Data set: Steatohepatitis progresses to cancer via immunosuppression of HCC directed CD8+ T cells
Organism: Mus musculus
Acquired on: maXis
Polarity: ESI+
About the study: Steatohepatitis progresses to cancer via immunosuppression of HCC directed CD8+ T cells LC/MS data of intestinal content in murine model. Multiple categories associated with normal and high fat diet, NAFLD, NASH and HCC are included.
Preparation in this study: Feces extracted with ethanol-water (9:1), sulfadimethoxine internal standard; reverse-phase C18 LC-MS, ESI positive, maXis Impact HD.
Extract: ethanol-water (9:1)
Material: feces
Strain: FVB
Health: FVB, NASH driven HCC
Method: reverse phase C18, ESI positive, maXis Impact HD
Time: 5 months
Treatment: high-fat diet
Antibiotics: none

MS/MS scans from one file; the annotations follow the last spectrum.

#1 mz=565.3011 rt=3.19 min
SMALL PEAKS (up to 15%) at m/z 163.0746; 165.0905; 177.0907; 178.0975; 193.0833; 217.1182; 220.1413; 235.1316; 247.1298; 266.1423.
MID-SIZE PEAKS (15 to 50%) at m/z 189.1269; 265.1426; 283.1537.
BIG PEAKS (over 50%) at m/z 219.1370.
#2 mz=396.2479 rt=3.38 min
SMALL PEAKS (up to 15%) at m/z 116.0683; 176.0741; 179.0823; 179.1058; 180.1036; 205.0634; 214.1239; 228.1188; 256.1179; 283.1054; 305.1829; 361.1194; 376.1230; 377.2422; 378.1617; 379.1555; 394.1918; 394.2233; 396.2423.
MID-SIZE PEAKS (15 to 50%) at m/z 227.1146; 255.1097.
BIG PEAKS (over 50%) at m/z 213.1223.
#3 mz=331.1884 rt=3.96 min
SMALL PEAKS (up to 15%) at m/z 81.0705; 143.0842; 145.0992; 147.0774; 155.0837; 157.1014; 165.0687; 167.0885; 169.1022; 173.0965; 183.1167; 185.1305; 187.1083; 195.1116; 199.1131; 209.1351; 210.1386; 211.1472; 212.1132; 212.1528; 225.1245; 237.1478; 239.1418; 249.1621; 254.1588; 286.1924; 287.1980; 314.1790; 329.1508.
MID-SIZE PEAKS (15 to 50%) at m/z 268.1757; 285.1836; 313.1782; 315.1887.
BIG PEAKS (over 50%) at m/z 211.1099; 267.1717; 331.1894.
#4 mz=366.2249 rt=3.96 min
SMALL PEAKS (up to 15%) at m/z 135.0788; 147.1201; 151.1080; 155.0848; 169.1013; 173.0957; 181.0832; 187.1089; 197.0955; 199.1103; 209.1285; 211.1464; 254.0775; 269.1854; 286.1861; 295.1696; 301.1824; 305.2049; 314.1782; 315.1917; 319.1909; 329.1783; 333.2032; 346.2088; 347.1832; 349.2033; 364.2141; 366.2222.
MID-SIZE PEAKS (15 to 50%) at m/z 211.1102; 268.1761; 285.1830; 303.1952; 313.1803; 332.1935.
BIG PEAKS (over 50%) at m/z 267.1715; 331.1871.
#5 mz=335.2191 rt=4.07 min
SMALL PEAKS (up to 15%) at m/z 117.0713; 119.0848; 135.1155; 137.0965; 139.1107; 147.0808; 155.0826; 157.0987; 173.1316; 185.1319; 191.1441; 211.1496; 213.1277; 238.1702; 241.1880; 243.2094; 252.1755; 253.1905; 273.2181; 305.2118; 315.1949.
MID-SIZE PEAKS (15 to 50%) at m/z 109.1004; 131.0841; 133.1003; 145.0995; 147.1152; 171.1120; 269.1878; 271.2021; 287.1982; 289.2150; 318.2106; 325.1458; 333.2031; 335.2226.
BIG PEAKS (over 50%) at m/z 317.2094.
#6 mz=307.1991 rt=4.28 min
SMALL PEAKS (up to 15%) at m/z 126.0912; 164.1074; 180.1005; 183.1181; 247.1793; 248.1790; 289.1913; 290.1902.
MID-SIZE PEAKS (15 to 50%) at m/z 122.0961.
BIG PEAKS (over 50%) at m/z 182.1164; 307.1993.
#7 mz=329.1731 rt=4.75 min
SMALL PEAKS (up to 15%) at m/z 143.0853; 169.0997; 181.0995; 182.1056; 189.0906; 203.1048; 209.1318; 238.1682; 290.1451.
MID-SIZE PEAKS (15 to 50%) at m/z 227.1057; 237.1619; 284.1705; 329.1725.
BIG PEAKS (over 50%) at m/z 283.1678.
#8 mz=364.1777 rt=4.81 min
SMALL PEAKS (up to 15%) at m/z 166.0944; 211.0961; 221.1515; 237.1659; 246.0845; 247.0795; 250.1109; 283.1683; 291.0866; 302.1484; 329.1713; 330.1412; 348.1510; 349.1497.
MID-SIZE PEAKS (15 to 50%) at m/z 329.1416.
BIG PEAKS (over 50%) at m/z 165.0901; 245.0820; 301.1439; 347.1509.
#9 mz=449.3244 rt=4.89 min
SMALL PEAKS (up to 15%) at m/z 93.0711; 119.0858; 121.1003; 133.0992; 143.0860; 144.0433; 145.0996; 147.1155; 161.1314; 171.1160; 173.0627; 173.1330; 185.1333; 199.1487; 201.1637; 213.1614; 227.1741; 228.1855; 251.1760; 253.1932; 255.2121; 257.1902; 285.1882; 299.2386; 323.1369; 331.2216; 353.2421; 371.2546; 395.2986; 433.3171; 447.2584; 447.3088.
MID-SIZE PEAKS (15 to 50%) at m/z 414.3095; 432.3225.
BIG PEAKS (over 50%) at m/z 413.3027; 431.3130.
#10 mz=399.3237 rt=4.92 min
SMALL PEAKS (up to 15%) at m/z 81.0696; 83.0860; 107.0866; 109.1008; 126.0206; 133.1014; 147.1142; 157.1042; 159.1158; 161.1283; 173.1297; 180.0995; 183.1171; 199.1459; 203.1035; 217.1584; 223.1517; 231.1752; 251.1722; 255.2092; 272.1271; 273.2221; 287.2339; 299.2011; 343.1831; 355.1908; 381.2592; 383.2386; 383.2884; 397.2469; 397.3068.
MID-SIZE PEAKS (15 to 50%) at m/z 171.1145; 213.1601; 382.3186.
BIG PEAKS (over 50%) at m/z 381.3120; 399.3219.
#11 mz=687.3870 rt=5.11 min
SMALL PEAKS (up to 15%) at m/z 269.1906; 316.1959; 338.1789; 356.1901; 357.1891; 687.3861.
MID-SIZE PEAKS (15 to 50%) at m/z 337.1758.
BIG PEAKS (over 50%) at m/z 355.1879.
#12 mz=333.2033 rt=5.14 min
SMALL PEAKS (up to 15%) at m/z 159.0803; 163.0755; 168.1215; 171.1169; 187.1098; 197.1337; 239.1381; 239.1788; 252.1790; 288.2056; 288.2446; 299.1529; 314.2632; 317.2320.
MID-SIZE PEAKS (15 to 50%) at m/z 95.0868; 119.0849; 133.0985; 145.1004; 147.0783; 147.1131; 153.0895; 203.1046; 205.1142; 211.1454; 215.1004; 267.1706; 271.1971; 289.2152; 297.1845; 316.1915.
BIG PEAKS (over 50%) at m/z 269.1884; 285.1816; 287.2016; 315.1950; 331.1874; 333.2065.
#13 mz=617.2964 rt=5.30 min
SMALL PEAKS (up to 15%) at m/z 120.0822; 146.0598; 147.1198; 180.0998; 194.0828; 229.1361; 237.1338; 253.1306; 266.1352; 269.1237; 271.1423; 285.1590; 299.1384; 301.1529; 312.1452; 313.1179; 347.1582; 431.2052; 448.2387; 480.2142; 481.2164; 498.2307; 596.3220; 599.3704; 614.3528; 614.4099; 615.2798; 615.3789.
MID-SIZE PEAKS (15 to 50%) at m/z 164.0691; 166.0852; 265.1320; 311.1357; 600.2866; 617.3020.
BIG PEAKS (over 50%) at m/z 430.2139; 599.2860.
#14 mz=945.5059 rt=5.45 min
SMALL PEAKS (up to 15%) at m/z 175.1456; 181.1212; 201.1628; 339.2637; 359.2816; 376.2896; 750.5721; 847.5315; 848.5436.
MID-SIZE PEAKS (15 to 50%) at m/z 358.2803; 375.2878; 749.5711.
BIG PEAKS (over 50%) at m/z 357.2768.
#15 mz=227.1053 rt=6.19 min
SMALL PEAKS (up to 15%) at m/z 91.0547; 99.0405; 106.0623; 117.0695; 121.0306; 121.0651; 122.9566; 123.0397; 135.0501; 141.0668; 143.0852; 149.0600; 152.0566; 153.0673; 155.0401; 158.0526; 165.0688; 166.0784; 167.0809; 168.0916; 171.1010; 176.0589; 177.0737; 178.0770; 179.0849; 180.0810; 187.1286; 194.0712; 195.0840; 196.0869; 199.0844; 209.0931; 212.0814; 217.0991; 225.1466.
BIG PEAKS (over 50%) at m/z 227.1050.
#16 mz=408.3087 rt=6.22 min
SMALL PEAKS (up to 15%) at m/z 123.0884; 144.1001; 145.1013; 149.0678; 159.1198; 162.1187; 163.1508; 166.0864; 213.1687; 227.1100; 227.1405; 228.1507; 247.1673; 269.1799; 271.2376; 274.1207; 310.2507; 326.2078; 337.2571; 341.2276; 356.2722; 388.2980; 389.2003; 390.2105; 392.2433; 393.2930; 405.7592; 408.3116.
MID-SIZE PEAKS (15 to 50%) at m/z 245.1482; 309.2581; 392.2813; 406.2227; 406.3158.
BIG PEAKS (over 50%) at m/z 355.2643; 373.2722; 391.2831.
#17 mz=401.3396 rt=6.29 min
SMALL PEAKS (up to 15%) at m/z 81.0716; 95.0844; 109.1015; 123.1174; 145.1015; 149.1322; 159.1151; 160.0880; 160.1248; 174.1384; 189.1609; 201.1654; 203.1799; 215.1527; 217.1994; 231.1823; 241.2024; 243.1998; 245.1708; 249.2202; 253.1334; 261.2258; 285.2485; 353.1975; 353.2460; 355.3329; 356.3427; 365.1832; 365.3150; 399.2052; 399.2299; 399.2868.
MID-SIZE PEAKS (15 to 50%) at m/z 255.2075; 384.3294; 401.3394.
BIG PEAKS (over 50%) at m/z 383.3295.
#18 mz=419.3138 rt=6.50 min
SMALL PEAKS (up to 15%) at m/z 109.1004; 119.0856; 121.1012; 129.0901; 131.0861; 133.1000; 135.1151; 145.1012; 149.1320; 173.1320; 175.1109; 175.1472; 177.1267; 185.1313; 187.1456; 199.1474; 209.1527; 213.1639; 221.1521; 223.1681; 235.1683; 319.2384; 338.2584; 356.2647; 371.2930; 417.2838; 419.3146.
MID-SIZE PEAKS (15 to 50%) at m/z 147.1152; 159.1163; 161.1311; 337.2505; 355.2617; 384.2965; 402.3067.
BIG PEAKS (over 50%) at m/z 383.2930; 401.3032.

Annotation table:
1 (565.3011): Ion formula C30H45O10+; adduct and structure open.
Annotated peaks: m/z 283.1537 C15H23O5+; m/z 265.1426 C15H21O4+; m/z 247.1298 C15H19O3+; m/z 235.1316 C14H19O3+; m/z 219.1370 C14H19O2+; m/z 189.1269 C13H17O+; m/z 177.0907 C11H13O2+; m/z 163.0746 C10H11O2+
2 (396.2479): Ion C20H34N3O5+, likely [M+H]+ of C20H33N3O5; structure open.
Annotated peaks: m/z 213.1223 C10H17N2O3+ loss of C10H17NO2
Candidates for C20H33N3O5 [M+H]+, with the chance of each: 16% CCCC(=O)NC(C(=O)N1CCCC1C(=O)N1CCCC1C(=O)O)C(C)CC (in silico); 84% not listed
3 (331.1884): Ion formula C20H27O4+; adduct and structure open. Likely class: Prenol lipids.
Annotated peaks: m/z 331.1894 C20H27O4+ (precursor); m/z 313.1782 C20H25O3+ loss of H2O; m/z 287.1980 C19H27O2+ loss of CO2; m/z 285.1836 C19H25O2+ loss of CH2O2; m/z 267.1717 C19H23O+ loss of CH2O2 + H2O; m/z 249.1621 C19H21+ loss of CH6O4; m/z 239.1418 C17H19O+ loss of C3H8O3; m/z 237.1478 C14H21O3+ loss of C6H6O; m/z 211.1472 C16H19+ loss of C4H8O4; m/z 211.1099 C15H15O+ loss of C5H12O3; m/z 185.1305 C14H17+ loss of C6H10O4; m/z 183.1167 C14H15+ loss of C6H12O4; m/z 173.0965 C12H13O+ loss of C8H14O3; m/z 165.0687 C13H9+ loss of C7H18O4; m/z 157.1014 C12H13+ loss of C8H14O4; m/z 155.0837 C12H11+ loss of C8H16O4; m/z 143.0842 C11H11+ loss of C9H16O4; m/z 81.0705 C6H9+
4 (366.2249): Ion C20H32NO5+, likely [M+NH4]+ of C20H28O5; structure open. Likely class: Prenol lipids.
Annotated peaks: m/z 366.2222 C20H32NO5+ (precursor); m/z 331.1871 C20H27O4+ loss of H2O + NH3; m/z 319.1909 C19H27O4+ loss of CH5NO; m/z 313.1803 C20H25O3+ loss of 2 H2O + NH3; m/z 303.1952 C19H27O3+ loss of CH5NO2; m/z 295.1696 C20H23O2+ loss of H9NO3; m/z 285.1830 C19H25O2+ loss of CH7NO3; m/z 267.1715 C19H23O+ loss of CH9NO4; m/z 199.1103 C14H15O+ loss of C6H17NO4; m/z 197.0955 C14H13O+ loss of C6H19NO4; m/z 173.0957 C12H13O+ loss of C8H19NO4; m/z 169.1013 C13H13+ loss of C7H19NO5; m/z 155.0848 C12H11+; m/z 135.0788 C9H11O+
5 (335.2191): Ion formula C20H31O4+; adduct and structure open. (p = 0.99).
Annotated peaks: m/z 335.2226 C20H31O4+ (precursor); m/z 317.2094 C20H29O3+ loss of H2O; m/z 305.2118 C19H29O3+ loss of CH2O; m/z 289.2150 C19H29O2+ loss of CH2O2; m/z 287.1982 C19H27O2+ loss of CH4O2; m/z 273.2181 C19H29O+ loss of CH2O3; m/z 269.1878 C19H25O+ loss of CH6O3; m/z 243.2094 C18H27+ loss of C2H4O4; m/z 185.1319 C14H17+ loss of C6H14O4; m/z 173.1316 C13H17+ loss of C7H14O4; m/z 147.1152 C11H15+ loss of C9H16O4; m/z 147.0808 C10H11O+ loss of C10H20O3; m/z 145.0995 C11H13+ loss of C9H18O4; m/z 139.1107 C9H15O+ loss of C11H16O3; m/z 137.0965 C9H13O+ loss of C11H18O3; m/z 135.1155 C10H15+; m/z 133.1003 C10H13+; m/z 131.0841 C10H11+; m/z 119.0848 C9H11+; m/z 109.1004 C8H13+
6 (307.1991): Tentative composition C17H27N2O3+. (p = 0.51).
Annotated peaks: m/z 307.1993 C17H27N2O3+ (precursor); m/z 289.1913 C17H25N2O2+ loss of H2O; m/z 247.1793 C15H23N2O+ loss of C2H4O2; m/z 182.1164 C10H16NO2+ loss of C7H11NO; m/z 180.1005 C10H14NO2+ loss of C7H13NO; m/z 164.1074 C10H14NO+ loss of C7H13NO2; m/z 126.0912 C7H12NO+ loss of C10H15NO2; m/z 122.0961 C8H12N+ loss of C9H15NO3
7 (329.1731): Ion formula C20H25O4+; adduct and structure open. (p = 1.00).
Annotated peaks: m/z 329.1725 C20H25O4+ (precursor); m/z 283.1678 C19H23O2+ loss of CH2O2; m/z 237.1619 C18H21+ loss of C2H4O4; m/z 227.1057 C15H15O2+ loss of C5H10O2; m/z 203.1048 C13H15O2+ loss of C7H10O2; m/z 189.0906 C12H13O2+ loss of C8H12O2; m/z 181.0995 C14H13+ loss of C6H12O4; m/z 169.0997 C13H13+ loss of C7H12O4
8 (364.1777): Ion C16H30NO6S+, likely [M+NH4]+ of C16H26O6S; structure open.
Annotated peaks: m/z 347.1509 C16H27O6S+ loss of NH3; m/z 329.1416 C16H25O5S+ loss of H2O + NH3; m/z 301.1439 C15H25O4S+ loss of CH5NO2; m/z 245.0820 C11H17O4S+ loss of C5H13NO2; m/z 237.1659 C15H25S+ loss of CH5NO6; m/z 211.0961 C11H15O4+ loss of C5H15NO2S; m/z 165.0901 C10H13O2+ loss of C6H17NO4S
9 (449.3244): Ion formula C27H45O5+; adduct and structure open. (p = 0.99).
Annotated peaks: m/z 431.3130 C27H43O4+ loss of H2O; m/z 413.3027 C27H41O3+ loss of 2 H2O; m/z 371.2546 C24H35O3+ loss of C3H10O2; m/z 257.1902 C18H25O+ loss of C9H20O4; m/z 213.1614 C16H21+; m/z 201.1637 C15H21+; m/z 199.1487 C15H19+; m/z 185.1333 C14H17+; m/z 173.1330 C13H17+; m/z 171.1160 C13H15+; m/z 161.1314 C12H17+; m/z 147.1155 C11H15+; m/z 145.0996 C11H13+; m/z 143.0860 C11H11+; m/z 121.1003 C9H13+; m/z 119.0858 C9H11+
10 (399.3237): Ion formula C27H43O2+; adduct and structure open. Likely class: Steroids and steroid derivatives.
Annotated peaks: m/z 399.3219 C27H43O2+ (precursor); m/z 381.3120 C27H41O+ loss of H2O; m/z 299.2011 C20H27O2+ loss of C7H16; m/z 287.2339 C20H31O+ loss of C7H12O; m/z 273.2221 C19H29O+ loss of C8H14O; m/z 255.2092 C19H27+ loss of C8H16O2; m/z 231.1752 C16H23O+ loss of C11H20O; m/z 217.1584 C15H21O+ loss of C12H22O; m/z 199.1459 C15H19+; m/z 183.1171 C14H15+; m/z 159.1158 C12H15+; m/z 133.1014 C10H13+; m/z 109.1008 C8H13+; m/z 83.0860 C6H11+; m/z 81.0696 C6H9+
11 (687.3870): Ion formula C40H56NaO8+; adduct and structure open.
12 (333.2033): Ion C20H29O4+, likely [M+H]+ of C20H28O4; structure open. (p = 0.84).
Annotated peaks: m/z 333.2065 C20H29O4+ (precursor); m/z 315.1950 C20H27O3+ loss of H2O; m/z 297.1845 C20H25O2+ loss of 2 H2O; m/z 289.2152 C19H29O2+ loss of CO2; m/z 287.2016 C19H27O2+ loss of CH2O2; m/z 285.1816 C19H25O2+ loss of CH4O2; m/z 269.1884 C19H25O+ loss of CH2O2 + H2O; m/z 239.1788 C18H23+ loss of C2H6O4; m/z 203.1046 C13H15O2+ loss of C7H14O2; m/z 187.1098 C13H15O+ loss of C7H14O3; m/z 171.1169 C13H15+ loss of C7H14O4; m/z 163.0755 C10H11O2+ loss of C10H18O2; m/z 159.0803 C11H11O+ loss of C9H18O3; m/z 153.0895 C9H13O2+ loss of C11H16O2; m/z 145.1004 C11H13+ loss of C9H16O4; m/z 119.0849 C9H11+
13 (617.2964): Best formula C32H39F3N4O5 as [M+H]+; not identified further.
Annotated peaks: m/z 599.2860 C32H38F3N4O4+ loss of H2O; m/z 166.0852 C9H12NO2+; m/z 164.0691 C9H10NO2+; m/z 120.0822 C5H11FNO+
14 (945.5059): Ion formula C48H81O14S2+; adduct and structure open.
Annotated peaks: m/z 847.5315 C48H79O10S+ loss of H2O4S; m/z 749.5711 C45H81O6S+ loss of C3O8S; m/z 375.2878 C24H39O3+; m/z 357.2768 C24H37O2+; m/z 201.1628 C15H21+
15 (227.1053): Ion formula C15H15O2+; adduct and structure open. (p = 1.00).
Annotated peaks: m/z 227.1050 C15H15O2+ (precursor); m/z 179.0849 C14H11+ loss of CH4O2; m/z 165.0688 C13H9+ loss of C2H6O2; m/z 149.0600 C9H9O2+ loss of C6H6; m/z 143.0852 C11H11+ loss of C4H4O2; m/z 121.0651 C8H9O+ loss of C7H6O; m/z 117.0695 C9H9+ loss of C6H6O2; m/z 91.0547 C7H7+ loss of C8H8O2
16 (408.3087): Ion formula C24H42NO4+; adduct and structure open.
Annotated peaks: m/z 408.3116 C24H42NO4+ (precursor); m/z 392.2813 C23H38NO4+ loss of CH4; m/z 391.2831 C24H39O4+ loss of NH3; m/z 373.2722 C24H37O3+ loss of H2O + NH3; m/z 355.2643 C24H35O2+ loss of 2 H2O + NH3; m/z 310.2507 C22H32N+ loss of C2H10O4; m/z 309.2581 C23H33+ loss of CH9NO4; m/z 247.1673 C16H23O2+ loss of C8H19NO2; m/z 166.0864 C9H12NO2+; m/z 145.1013 C11H13+
17 (401.3396): Ion formula C27H45O2+; adduct and structure open. (p = 1.00).
Annotated peaks: m/z 401.3394 C27H45O2+ (precursor); m/z 383.3295 C27H43O+ loss of H2O; m/z 355.3329 C26H43+ loss of CH2O2; m/z 249.2202 C17H29O+ loss of C10H16O; m/z 203.1799 C15H23+ loss of C12H22O2; m/z 159.1151 C12H15+; m/z 149.1322 C11H17+; m/z 145.1015 C11H13+; m/z 123.1174 C9H15+; m/z 109.1015 C8H13+; m/z 95.0844 C7H11+
Candidates, with the chance of each: 32% alfacalcidol, C=C1C(=CC=C2CCCC3(C)C2CCC3C(C)CCCC(C)C)CC(O)CC1O as [M+H]+; 11% cholesta-5,7-dien-3beta,25-diol, CC(CCCC(C)(C)O)C1CCC2C3=CC=C4CC(O)CCC4(C)C3CCC21C as [M+H]+; 7% 7alpha,25-dihydroxycholesterol, CC(CCCC(C)(C)O)C1CCC2C3C(O)C=C4CC(O)CCC4(C)C3CCC12C as [M+H-H2O]+; 6% 3beta-hydroxy-5-cholesten-26-al, CC(C=O)CCCC(C)C1CCC2C3CC=C4CC(O)CCC4(C)C3CCC12C as [M+H]+; 44% not listed
18 (419.3138): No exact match. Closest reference: 1beta,3alpha,7alpha-Trihydroxy-5beta-cholan-24-oic Acid, CC(CCC(=O)O)C1CCC2C3C(O)CC4CC(O)CC(O)C4(C)C3CCC12C ([M+H-H2O]+ 391.2843), shifted by +28.0313 (+C2H4). That gives C26H43O4+. The formula is firmer than the structure.
Annotated peaks: m/z 419.3146 C26H43O4+ (precursor); m/z 401.3032 C26H41O3+ loss of H2O; m/z 383.2930 C26H39O2+ loss of 2 H2O; m/z 355.2617 C24H35O2+ loss of C2H8O2; m/z 337.2505 C24H33O+ loss of C2H10O3; m/z 319.2384 C24H31+ loss of C2H12O4; m/z 235.1683 C15H23O2+ loss of C11H20O2; m/z 223.1681 C14H23O2+ loss of C12H20O2; m/z 221.1521 C14H21O2+ loss of C12H22O2; m/z 213.1639 C16H21+; m/z 209.1527 C13H21O2+; m/z 199.1474 C15H19+; m/z 185.1313 C14H17+; m/z 177.1267 C12H17O+; m/z 175.1472 C13H19+; m/z 175.1109 C12H15O+; m/z 173.1320 C13H17+; m/z 161.1311 C12H17+; m/z 159.1163 C12H15+; m/z 149.1320 C11H17+; m/z 147.1152 C11H15+; m/z 145.1012 C11H13+; m/z 135.1151 C10H15+; m/z 133.1000 C10H13+; m/z 131.0861 C10H11+; m/z 121.1012 C9H13+; m/z 119.0856 C9H11+; m/z 109.1004 C8H13+
